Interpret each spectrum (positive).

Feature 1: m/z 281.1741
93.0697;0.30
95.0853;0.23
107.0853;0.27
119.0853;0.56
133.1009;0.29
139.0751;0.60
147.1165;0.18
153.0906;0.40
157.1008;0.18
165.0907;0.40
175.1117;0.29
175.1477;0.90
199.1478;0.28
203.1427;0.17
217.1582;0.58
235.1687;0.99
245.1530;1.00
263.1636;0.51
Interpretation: Ion formula C16H25O4+; adduct and structure open. RT = 307 s.
Peak formulas, by exact mass: 93.0697 C7H9+; 95.0853 C7H11+; 107.0853 C8H11+; 119.0853 C9H11+; 133.1009 C10H13+; 139.0751 C8H11O2+; 147.1165 C11H15+; 153.0906 C9H13O2+; 165.0907 C10H13O2+; 175.1117 C12H15O+; 175.1477 C13H19+; 199.1478 C15H19+ (CH6O4 lost); 203.1427 C14H19O+ (C2H6O3 lost); 217.1582 C15H21O+ (CH2O2 + H2O lost); 235.1687 C15H23O2+ (CH2O2 lost); 245.1530 C16H21O2+ (2 H2O lost); 263.1636 C16H23O3+ (H2O lost)

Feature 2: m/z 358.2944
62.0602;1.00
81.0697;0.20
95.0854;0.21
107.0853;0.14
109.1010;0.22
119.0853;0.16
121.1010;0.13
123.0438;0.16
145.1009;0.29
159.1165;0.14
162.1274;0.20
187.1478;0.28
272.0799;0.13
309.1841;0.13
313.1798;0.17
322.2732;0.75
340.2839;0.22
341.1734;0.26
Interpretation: Ion formula C20H40NO4+; adduct and structure open. RT = 303 s.
Peak formulas, by exact mass: 62.0602 C2H8NO+; 81.0697 C6H9+; 95.0854 C7H11+; 107.0853 C8H11+; 109.1010 C8H13+; 119.0853 C9H11+; 121.1010 C9H13+; 123.0438 C7H7O2+; 145.1009 C11H13+; 159.1165 C12H15+; 162.1274 C11H16N+; 187.1478 C14H19+; 322.2732 C20H36NO2+ (2 H2O lost); 340.2839 C20H38NO3+ (H2O lost)

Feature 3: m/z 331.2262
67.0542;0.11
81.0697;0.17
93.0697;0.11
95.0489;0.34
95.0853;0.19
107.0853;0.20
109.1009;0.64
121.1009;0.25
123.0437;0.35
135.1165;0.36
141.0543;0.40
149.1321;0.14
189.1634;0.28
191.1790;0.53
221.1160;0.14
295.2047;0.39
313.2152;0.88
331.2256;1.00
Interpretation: Ion formula C21H31O3+; adduct and structure open. RT = 312 s.
Peak formulas, by exact mass: 67.0542 C5H7+; 81.0697 C6H9+; 93.0697 C7H9+; 95.0489 C6H7O+; 95.0853 C7H11+; 107.0853 C8H11+; 109.1009 C8H13+; 121.1009 C9H13+; 123.0437 C7H7O2+; 135.1165 C10H15+; 141.0543 C7H9O3+; 149.1321 C11H17+; 189.1634 C14H21+; 191.1790 C14H23+; 221.1160 C13H17O3+; 295.2047 C21H27O+ (2 H2O lost); 313.2152 C21H29O2+ (H2O lost); 331.2256 C21H31O3+ precursor

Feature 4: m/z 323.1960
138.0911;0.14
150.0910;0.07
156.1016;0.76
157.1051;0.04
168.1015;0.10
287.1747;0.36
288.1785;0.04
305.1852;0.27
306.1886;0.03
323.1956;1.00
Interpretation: Best ion formula, uncertain: C17H27N2O4+. RT = 299 s.
Peak formulas, by exact mass: 138.0911 C8H12NO+; 150.0910 C9H12NO+; 156.1016 C8H14NO2+; 168.1015 C9H14NO2+; 287.1747 C17H23N2O2+ (2 H2O lost); 305.1852 C17H25N2O3+ (H2O lost); 323.1956 C17H27N2O4+ precursor

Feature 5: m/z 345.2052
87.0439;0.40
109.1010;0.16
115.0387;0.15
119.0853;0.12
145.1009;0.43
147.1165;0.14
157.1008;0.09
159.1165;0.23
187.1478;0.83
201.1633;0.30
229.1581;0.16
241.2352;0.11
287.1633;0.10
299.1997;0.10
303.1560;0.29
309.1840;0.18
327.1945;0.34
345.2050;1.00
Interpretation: Ion formula C21H29O4+; adduct and structure open. RT = 308 s.
Peak formulas, by exact mass: 87.0439 C4H7O2+; 109.1010 C8H13+; 115.0387 C5H7O3+; 119.0853 C9H11+; 145.1009 C11H13+; 147.1165 C11H15+; 157.1008 C12H13+; 159.1165 C12H15+; 187.1478 C14H19+; 201.1633 C15H21+; 229.1581 C16H21O+; 287.1633 C18H23O3+ (C3H6O lost); 299.1997 C20H27O2+ (CH2O2 lost); 309.1840 C21H25O2+ (2 H2O lost); 327.1945 C21H27O3+ (H2O lost); 345.2050 C21H29O4+ precursor

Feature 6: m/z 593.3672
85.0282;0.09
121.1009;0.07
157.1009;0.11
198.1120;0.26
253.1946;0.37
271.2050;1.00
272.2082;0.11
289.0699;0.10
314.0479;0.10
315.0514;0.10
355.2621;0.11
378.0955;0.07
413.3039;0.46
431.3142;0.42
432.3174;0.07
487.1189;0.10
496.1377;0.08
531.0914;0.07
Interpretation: C33H53O9+; most likely C33H52O9 as [M+H]+. No structure assigned. Class: Steroids and steroid derivatives. RT = 313 s.
Peak formulas, by exact mass: 85.0282 C4H5O2+; 121.1009 C9H13+; 157.1009 C12H13+; 253.1946 C19H25+; 271.2050 C19H27O+; 289.0699 C15H13O6+; 355.2621 C24H35O2+; 413.3039 C27H41O3+; 431.3142 C27H43O4+

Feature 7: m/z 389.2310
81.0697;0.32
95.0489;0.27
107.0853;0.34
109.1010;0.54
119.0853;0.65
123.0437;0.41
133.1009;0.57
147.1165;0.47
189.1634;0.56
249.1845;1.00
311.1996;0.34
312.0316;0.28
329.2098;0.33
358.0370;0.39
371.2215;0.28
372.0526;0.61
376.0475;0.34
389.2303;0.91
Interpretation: Ion formula C23H33O5+; adduct and structure open. RT = 307 s.
Peak formulas, by exact mass: 81.0697 C6H9+; 95.0489 C6H7O+; 107.0853 C8H11+; 109.1010 C8H13+; 119.0853 C9H11+; 123.0437 C7H7O2+; 133.1009 C10H13+; 147.1165 C11H15+; 189.1634 C14H21+; 249.1845 C16H25O2+; 311.1996 C21H27O2+ (C2H6O3 lost); 329.2098 C21H29O3+ (C2H4O2 lost); 371.2215 C23H31O4+ (H2O lost); 389.2303 C23H33O5+ precursor

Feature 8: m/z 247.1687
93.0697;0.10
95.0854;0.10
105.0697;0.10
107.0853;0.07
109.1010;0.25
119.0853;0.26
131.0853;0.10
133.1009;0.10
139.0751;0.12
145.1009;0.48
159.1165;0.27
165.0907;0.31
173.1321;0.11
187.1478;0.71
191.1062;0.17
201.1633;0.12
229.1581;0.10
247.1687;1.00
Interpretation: Ion formula C16H23O2+; adduct and structure open. RT = 297 s.
Peak formulas, by exact mass: 93.0697 C7H9+; 95.0854 C7H11+; 105.0697 C8H9+; 107.0853 C8H11+; 109.1010 C8H13+; 119.0853 C9H11+; 131.0853 C10H11+; 133.1009 C10H13+; 139.0751 C8H11O2+; 145.1009 C11H13+; 159.1165 C12H15+ (C4H8O2 lost); 165.0907 C10H13O2+ (C6H10 lost); 173.1321 C13H17+ (C3H6O2 lost); 187.1478 C14H19+ (C2H4O2 lost); 191.1062 C12H15O2+ (C4H8 lost); 201.1633 C15H21+ (CH2O2 lost); 229.1581 C16H21O+ (H2O lost); 247.1687 C16H23O2+ precursor

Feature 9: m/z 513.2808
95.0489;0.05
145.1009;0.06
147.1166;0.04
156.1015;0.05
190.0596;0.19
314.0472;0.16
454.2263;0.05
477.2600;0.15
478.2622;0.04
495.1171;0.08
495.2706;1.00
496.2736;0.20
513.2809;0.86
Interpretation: C28H42NaO7+; most likely C28H42O7 as [M+Na]+. No structure assigned. RT = 312 s.
Peak formulas, by exact mass: 95.0489 C6H7O+; 145.1009 C11H13+; 147.1166 C11H15+; 190.0596 C9H11NaO3+•; 495.2706 C28H40NaO6+ (H2O lost); 513.2809 C28H42NaO7+ precursor

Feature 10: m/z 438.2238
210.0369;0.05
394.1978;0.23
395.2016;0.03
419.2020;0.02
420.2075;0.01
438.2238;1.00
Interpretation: C24H33NNaO5+; most likely C24H33NO5 as [M+Na]+. No structure assigned. RT = 303 s.
Peak formulas, by exact mass: 210.0369 C7H9NNaO5+; 394.1978 C22H29NNaO4+ (C2H4O lost); 438.2238 C24H33NNaO5+ precursor

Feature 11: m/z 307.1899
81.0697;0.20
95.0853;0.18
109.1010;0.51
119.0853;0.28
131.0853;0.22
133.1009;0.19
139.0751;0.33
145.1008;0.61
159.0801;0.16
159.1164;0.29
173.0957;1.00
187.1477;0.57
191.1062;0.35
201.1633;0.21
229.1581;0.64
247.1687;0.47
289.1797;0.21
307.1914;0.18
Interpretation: Ion formula C18H27O4+; adduct and structure open. RT = 297 s.
Peak formulas, by exact mass: 81.0697 C6H9+; 95.0853 C7H11+; 109.1010 C8H13+; 119.0853 C9H11+; 131.0853 C10H11+; 133.1009 C10H13+; 139.0751 C8H11O2+; 145.1008 C11H13+; 159.0801 C11H11O+; 159.1164 C12H15+; 173.0957 C12H13O+; 187.1477 C14H19+; 191.1062 C12H15O2+; 201.1633 C15H21+; 229.1581 C16H21O+ (C2H6O3 lost); 247.1687 C16H23O2+ (C2H4O2 lost); 289.1797 C18H25O3+ (H2O lost); 307.1914 C18H27O4+ precursor

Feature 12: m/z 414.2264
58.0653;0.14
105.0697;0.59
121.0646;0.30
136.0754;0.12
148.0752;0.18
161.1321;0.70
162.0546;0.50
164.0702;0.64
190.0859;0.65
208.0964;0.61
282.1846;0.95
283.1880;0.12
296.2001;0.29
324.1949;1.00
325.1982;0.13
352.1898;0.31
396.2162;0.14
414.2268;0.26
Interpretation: C24H32NO5+; most likely C24H31NO5 as [M+H]+. No structure assigned. RT = 313 s.
Peak formulas, by exact mass: 58.0653 C3H8N+; 105.0697 C8H9+; 121.0646 C8H9O+; 136.0754 C8H10NO+; 148.0752 C9H10NO+; 161.1321 C12H17+; 162.0546 C9H8NO2+; 164.0702 C9H10NO2+; 190.0859 C11H12NO2+; 208.0964 C11H14NO3+; 282.1846 C19H24NO+; 296.2001 C20H26NO+; 324.1949 C21H26NO2+ (C3H6O3 lost); 352.1898 C22H26NO3+ (C2H6O2 lost); 396.2162 C24H30NO4+ (H2O lost); 414.2268 C24H32NO5+ precursor

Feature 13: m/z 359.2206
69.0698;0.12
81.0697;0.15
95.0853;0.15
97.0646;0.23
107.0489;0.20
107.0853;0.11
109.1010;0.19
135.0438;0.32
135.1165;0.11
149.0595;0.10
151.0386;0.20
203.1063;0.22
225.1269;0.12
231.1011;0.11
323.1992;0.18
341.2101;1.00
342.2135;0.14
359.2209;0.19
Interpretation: Ion formula C22H31O4+; adduct and structure open. RT = 313 s.
Peak formulas, by exact mass: 69.0698 C5H9+; 81.0697 C6H9+; 95.0853 C7H11+; 97.0646 C6H9O+; 107.0489 C7H7O+; 107.0853 C8H11+; 109.1010 C8H13+; 135.0438 C8H7O2+; 135.1165 C10H15+; 149.0595 C9H9O2+; 151.0386 C8H7O3+; 203.1063 C13H15O2+; 225.1269 C16H17O+; 231.1011 C14H15O3+; 323.1992 C22H27O2+ (2 H2O lost); 341.2101 C22H29O3+ (H2O lost); 359.2209 C22H31O4+ precursor

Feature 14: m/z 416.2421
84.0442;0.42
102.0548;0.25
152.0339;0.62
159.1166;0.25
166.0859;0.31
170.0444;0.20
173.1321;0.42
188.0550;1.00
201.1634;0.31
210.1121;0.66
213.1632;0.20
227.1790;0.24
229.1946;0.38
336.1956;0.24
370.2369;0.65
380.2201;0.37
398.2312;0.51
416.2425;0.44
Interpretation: C24H34NO5+; most likely C24H33NO5 as [M+H]+. No structure assigned. RT = 303 s.
Peak formulas, by exact mass: 84.0442 C4H6NO+; 102.0548 C4H8NO2+; 152.0339 C7H6NO3+; 159.1166 C12H15+; 166.0859 C9H12NO2+; 170.0444 C7H8NO4+; 173.1321 C13H17+; 188.0550 C7H10NO5+; 201.1634 C15H21+; 210.1121 C11H16NO3+; 213.1632 C16H21+; 227.1790 C17H23+; 229.1946 C17H25+; 336.1956 C22H26NO2+ (C2H8O3 lost); 370.2369 C23H32NO3+ (CH2O2 lost); 380.2201 C24H30NO3+ (2 H2O lost); 398.2312 C24H32NO4+ (H2O lost); 416.2425 C24H34NO5+ precursor

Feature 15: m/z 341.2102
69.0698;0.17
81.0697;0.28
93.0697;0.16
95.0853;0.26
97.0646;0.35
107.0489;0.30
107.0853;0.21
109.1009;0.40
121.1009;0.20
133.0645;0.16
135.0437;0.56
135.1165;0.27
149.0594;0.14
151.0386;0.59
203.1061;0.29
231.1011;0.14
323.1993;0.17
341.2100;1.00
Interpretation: Ion formula C22H29O3+; adduct and structure open. RT = 314 s.
Peak formulas, by exact mass: 69.0698 C5H9+; 81.0697 C6H9+; 93.0697 C7H9+; 95.0853 C7H11+; 97.0646 C6H9O+; 107.0489 C7H7O+; 107.0853 C8H11+; 109.1009 C8H13+; 121.1009 C9H13+; 133.0645 C9H9O+; 135.0437 C8H7O2+; 135.1165 C10H15+; 149.0594 C9H9O2+; 151.0386 C8H7O3+; 203.1061 C13H15O2+; 231.1011 C14H15O3+; 323.1993 C22H27O2+ (H2O lost); 341.2100 C22H29O3+ precursor

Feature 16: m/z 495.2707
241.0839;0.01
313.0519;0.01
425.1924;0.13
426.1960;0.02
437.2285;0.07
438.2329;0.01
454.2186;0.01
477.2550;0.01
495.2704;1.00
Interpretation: C28H40NaO6+; most likely C28H40O6 as [M+Na]+. No structure assigned. RT = 312 s.
Peak formulas, by exact mass: 241.0839 C13H14NaO3+; 425.1924 C23H30NaO6+ (C5H10 lost); 437.2285 C25H34NaO5+ (C3H6O lost); 495.2704 C28H40NaO6+ precursor

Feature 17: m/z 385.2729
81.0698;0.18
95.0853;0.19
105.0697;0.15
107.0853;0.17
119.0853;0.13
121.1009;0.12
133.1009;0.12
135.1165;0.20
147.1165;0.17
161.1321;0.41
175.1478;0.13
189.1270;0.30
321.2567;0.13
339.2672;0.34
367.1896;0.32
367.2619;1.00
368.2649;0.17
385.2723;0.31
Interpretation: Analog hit: Methyl Deoxycholate | COC(=O)CCC(C)C1CCC2C3CCC4CC(O)CCC4(C)C3CC(O)C12C | [M+H-H2O]+ | delta -4.0313 | -H4. Ion formula C25H37O3+. The scaffold is a hypothesis. RT = 314 s.
Peak formulas, by exact mass: 81.0698 C6H9+; 95.0853 C7H11+; 105.0697 C8H9+; 107.0853 C8H11+; 119.0853 C9H11+; 121.1009 C9H13+; 133.1009 C10H13+; 135.1165 C10H15+; 147.1165 C11H15+; 161.1321 C12H17+; 175.1478 C13H19+; 321.2567 C24H33+ (CH2O2 + H2O lost); 339.2672 C24H35O+ (CH2O2 lost); 367.2619 C25H35O2+ (H2O lost); 385.2723 C25H37O3+ precursor

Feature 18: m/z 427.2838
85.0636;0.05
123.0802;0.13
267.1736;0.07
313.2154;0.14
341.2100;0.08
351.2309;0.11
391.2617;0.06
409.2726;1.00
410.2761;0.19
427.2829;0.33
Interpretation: Ion formula C27H39O4+; adduct and structure open. RT = 296 s.
Peak formulas, by exact mass: 123.0802 C8H11O+; 267.1736 C19H23O+; 313.2154 C21H29O2+; 341.2100 C22H29O3+ (C5H10O lost); 351.2309 C24H31O2+ (C3H8O2 lost); 391.2617 C27H35O2+ (2 H2O lost); 409.2726 C27H37O3+ (H2O lost); 427.2829 C27H39O4+ precursor

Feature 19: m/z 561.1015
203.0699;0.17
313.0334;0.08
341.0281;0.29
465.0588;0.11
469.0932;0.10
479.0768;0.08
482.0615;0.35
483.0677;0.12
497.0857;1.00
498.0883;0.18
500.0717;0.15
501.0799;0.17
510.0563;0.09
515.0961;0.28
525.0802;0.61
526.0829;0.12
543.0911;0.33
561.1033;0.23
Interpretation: C29H21O12+; most likely C29H20O12 as [M+H]+. No structure assigned. RT = 297 s.
Peak formulas, by exact mass: 203.0699 C12H11O3+; 313.0334 C16H9O7+; 341.0281 C17H9O8+; 479.0768 C28H15O8+ (CH6O4 lost); 482.0615 C27H14O9+•; 497.0857 C28H17O9+ (CH2O2 + H2O lost); 500.0717 C27H16O10+•; 501.0799 C27H17O10+ (C2H4O2 lost); 515.0961 C28H19O10+ (CH2O2 lost); 525.0802 C29H17O10+ (2 H2O lost); 543.0911 C29H19O11+ (H2O lost); 561.1033 C29H21O12+ precursor

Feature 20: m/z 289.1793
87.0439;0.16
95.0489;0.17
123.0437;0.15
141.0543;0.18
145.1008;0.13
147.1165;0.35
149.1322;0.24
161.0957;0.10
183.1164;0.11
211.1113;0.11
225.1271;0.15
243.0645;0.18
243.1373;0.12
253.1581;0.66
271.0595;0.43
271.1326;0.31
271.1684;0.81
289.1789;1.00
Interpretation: Ion formula C18H25O3+; adduct and structure open. RT = 304 s.
Peak formulas, by exact mass: 87.0439 C4H7O2+; 95.0489 C6H7O+; 123.0437 C7H7O2+; 141.0543 C7H9O3+; 145.1008 C11H13+; 147.1165 C11H15+; 149.1322 C11H17+; 161.0957 C11H13O+; 183.1164 C14H15+; 211.1113 C15H15O+ (C3H10O2 lost); 225.1271 C16H17O+ (C2H8O2 lost); 243.1373 C16H19O2+ (C2H6O lost); 253.1581 C18H21O+ (2 H2O lost); 271.1684 C18H23O2+ (H2O lost); 289.1789 C18H25O3+ precursor

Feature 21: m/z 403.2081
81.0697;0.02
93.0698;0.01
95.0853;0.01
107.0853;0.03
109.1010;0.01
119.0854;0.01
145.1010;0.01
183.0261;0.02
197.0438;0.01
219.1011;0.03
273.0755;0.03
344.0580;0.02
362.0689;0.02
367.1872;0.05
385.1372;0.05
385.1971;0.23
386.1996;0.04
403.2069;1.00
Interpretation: C21H32NaO6+; most likely C21H32O6 as [M+Na]+. No structure assigned. RT = 311 s.
Peak formulas, by exact mass: 81.0697 C6H9+; 93.0698 C7H9+; 95.0853 C7H11+; 107.0853 C8H11+; 109.1010 C8H13+; 119.0854 C9H11+; 145.1010 C11H13+; 183.0261 C6H8NaO5+; 197.0438 C9H9O5+; 219.1011 C13H15O3+; 385.1971 C21H30NaO5+ (H2O lost); 403.2069 C21H32NaO6+ precursor

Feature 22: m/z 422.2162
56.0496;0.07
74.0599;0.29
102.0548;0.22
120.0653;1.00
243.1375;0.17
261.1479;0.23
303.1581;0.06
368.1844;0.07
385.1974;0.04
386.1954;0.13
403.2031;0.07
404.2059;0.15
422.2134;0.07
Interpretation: C22H32NO7+; most likely C22H31NO7 as [M+H]+. No structure assigned. Class: Carboxylic acids and derivatives. RT = 302 s.
Peak formulas, by exact mass: 56.0496 C3H6N+; 74.0599 C3H8NO+; 102.0548 C4H8NO2+; 120.0653 C4H10NO3+; 243.1375 C16H19O2+; 261.1479 C16H21O3+; 303.1581 C18H23O4+; 368.1844 C22H26NO4+ (3 H2O lost); 386.1954 C22H28NO5+ (2 H2O lost); 404.2059 C22H30NO6+ (H2O lost); 422.2134 C22H32NO7+ precursor

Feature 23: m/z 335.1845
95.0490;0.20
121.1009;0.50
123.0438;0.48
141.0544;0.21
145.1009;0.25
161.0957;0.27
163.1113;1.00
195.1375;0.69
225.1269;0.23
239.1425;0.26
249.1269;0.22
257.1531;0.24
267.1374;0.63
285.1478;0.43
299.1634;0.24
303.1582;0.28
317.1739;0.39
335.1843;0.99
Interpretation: Ion formula C19H27O5+; adduct and structure open. RT = 311 s.
Peak formulas, by exact mass: 95.0490 C6H7O+; 121.1009 C9H13+; 123.0438 C7H7O2+; 141.0544 C7H9O3+; 145.1009 C11H13+; 161.0957 C11H13O+; 163.1113 C11H15O+; 195.1375 C12H19O2+; 225.1269 C16H17O+; 239.1425 C17H19O+ (C2H8O4 lost); 249.1269 C18H17O+ (CH10O4 lost); 257.1531 C17H21O2+ (C2H6O3 lost); 267.1374 C18H19O2+ (CH8O3 lost); 285.1478 C18H21O3+ (CH6O2 lost); 299.1634 C19H23O3+ (2 H2O lost); 303.1582 C18H23O4+ (CH4O lost); 317.1739 C19H25O4+ (H2O lost); 335.1843 C19H27O5+ precursor

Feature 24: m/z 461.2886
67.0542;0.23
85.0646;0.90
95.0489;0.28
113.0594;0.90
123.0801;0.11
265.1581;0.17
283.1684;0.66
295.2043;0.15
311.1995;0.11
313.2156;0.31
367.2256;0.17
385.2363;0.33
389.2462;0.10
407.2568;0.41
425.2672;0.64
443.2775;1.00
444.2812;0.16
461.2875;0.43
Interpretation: Ion formula C27H41O6+; adduct and structure open. RT = 313 s.
Peak formulas, by exact mass: 67.0542 C5H7+; 85.0646 C5H9O+; 95.0489 C6H7O+; 113.0594 C6H9O2+; 123.0801 C8H11O+; 283.1684 C19H23O2+; 295.2043 C21H27O+; 311.1995 C21H27O2+; 313.2156 C21H29O2+; 367.2256 C24H31O3+ (C3H10O3 lost); 385.2363 C24H33O4+ (C3H8O2 lost); 389.2462 C27H33O2+ (H8O4 lost); 407.2568 C27H35O3+ (3 H2O lost); 425.2672 C27H37O4+ (2 H2O lost); 443.2775 C27H39O5+ (H2O lost); 461.2875 C27H41O6+ precursor

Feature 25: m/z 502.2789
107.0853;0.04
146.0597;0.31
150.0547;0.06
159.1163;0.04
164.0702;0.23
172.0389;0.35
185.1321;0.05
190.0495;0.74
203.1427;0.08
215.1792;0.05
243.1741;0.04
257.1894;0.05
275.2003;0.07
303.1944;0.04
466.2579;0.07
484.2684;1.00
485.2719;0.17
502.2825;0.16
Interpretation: Ion formula C28H40NO7+; adduct and structure open. RT = 296 s.
Peak formulas, by exact mass: 107.0853 C8H11+; 146.0597 C9H8NO+; 150.0547 C8H8NO2+; 159.1163 C12H15+; 164.0702 C9H10NO2+; 172.0389 C10H6NO2+; 185.1321 C14H17+; 190.0495 C10H8NO3+; 203.1427 C14H19O+; 215.1792 C16H23+; 243.1741 C17H23O+; 257.1894 C18H25O+; 275.2003 C18H27O2+; 303.1944 C19H27O3+; 466.2579 C28H36NO5+ (2 H2O lost); 484.2684 C28H38NO6+ (H2O lost); 502.2825 C28H40NO7+ precursor

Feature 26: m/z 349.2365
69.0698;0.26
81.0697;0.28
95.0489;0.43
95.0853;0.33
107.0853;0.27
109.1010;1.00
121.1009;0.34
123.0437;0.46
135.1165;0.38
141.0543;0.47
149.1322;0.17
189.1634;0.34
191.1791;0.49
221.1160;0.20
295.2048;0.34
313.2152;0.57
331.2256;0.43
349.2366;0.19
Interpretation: C21H33O4+; most likely C21H32O4 as [M+H]+. No structure assigned. Class: Prenol lipids. RT = 311 s.
Peak formulas, by exact mass: 69.0698 C5H9+; 81.0697 C6H9+; 95.0489 C6H7O+; 95.0853 C7H11+; 107.0853 C8H11+; 109.1010 C8H13+; 121.1009 C9H13+; 123.0437 C7H7O2+; 135.1165 C10H15+; 141.0543 C7H9O3+; 149.1322 C11H17+; 189.1634 C14H21+; 191.1791 C14H23+; 221.1160 C13H17O3+; 295.2048 C21H27O+ (3 H2O lost); 313.2152 C21H29O2+ (2 H2O lost); 331.2256 C21H31O3+ (H2O lost); 349.2366 C21H33O4+ precursor

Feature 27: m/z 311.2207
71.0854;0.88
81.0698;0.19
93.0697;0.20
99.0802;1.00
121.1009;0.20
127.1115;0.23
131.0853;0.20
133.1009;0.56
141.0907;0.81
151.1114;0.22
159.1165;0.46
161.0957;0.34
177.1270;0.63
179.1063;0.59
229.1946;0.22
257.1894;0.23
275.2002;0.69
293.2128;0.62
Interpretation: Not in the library, but it fragments like FA 18:2;O offset by +13.9793 = +O -H2. Ion C18H31O4+, neutral C18H30O4. Treat the relationship as a lead only. RT = 301 s.
Peak formulas, by exact mass: 71.0854 C5H11+; 81.0698 C6H9+; 93.0697 C7H9+; 99.0802 C6H11O+; 121.1009 C9H13+; 127.1115 C8H15O+; 131.0853 C10H11+; 133.1009 C10H13+; 141.0907 C8H13O2+; 151.1114 C10H15O+; 161.0957 C11H13O+; 177.1270 C12H17O+; 179.1063 C11H15O2+; 257.1894 C18H25O+ (3 H2O lost); 275.2002 C18H27O2+ (2 H2O lost)

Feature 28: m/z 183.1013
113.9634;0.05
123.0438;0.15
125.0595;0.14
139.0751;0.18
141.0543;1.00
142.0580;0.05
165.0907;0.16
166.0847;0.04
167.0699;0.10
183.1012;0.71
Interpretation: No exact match. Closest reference: 2-Methyl-5-(prop-1-en-2-yl)cyclohex-3-enone, C=C(C)C1C=CC(C)C(=O)C1 ([M+H]+ 151.1117), shifted by +31.9898 (+O2). Formula C10H14O3, [M+H]+. The scaffold is a hypothesis. RT = 302 s.
Peak formulas, by exact mass: 123.0438 C7H7O2+ (C3H8O lost); 125.0595 C7H9O2+ (C3H6O lost); 139.0751 C8H11O2+ (C2H4O lost); 141.0543 C7H9O3+ (C3H6 lost); 165.0907 C10H13O2+ (H2O lost); 183.1012 C10H15O3+ precursor

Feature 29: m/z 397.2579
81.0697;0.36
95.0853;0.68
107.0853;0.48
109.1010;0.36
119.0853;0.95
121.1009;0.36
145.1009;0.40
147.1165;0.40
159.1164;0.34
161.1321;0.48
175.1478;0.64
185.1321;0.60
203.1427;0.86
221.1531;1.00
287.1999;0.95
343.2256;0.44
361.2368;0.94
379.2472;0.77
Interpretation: Ion formula C22H37O6+; adduct and structure open. RT = 303 s.
Peak formulas, by exact mass: 81.0697 C6H9+; 95.0853 C7H11+; 107.0853 C8H11+; 109.1010 C8H13+; 119.0853 C9H11+; 121.1009 C9H13+; 145.1009 C11H13+; 147.1165 C11H15+; 159.1164 C12H15+; 161.1321 C12H17+; 175.1478 C13H19+; 185.1321 C14H17+; 203.1427 C14H19O+; 221.1531 C14H21O2+; 287.1999 C19H27O2+; 343.2256 C22H31O3+ (3 H2O lost); 361.2368 C22H33O4+ (2 H2O lost); 379.2472 C22H35O5+ (H2O lost)

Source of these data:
Organism or sample type: Alternaria
MS platform: Q Exactive
Method: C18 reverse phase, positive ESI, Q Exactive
Material: fungal culture extract
Extract: ethyl acetate
Time: 3 weeks
Dataset: Chemical and Genetic Fungal Diversity
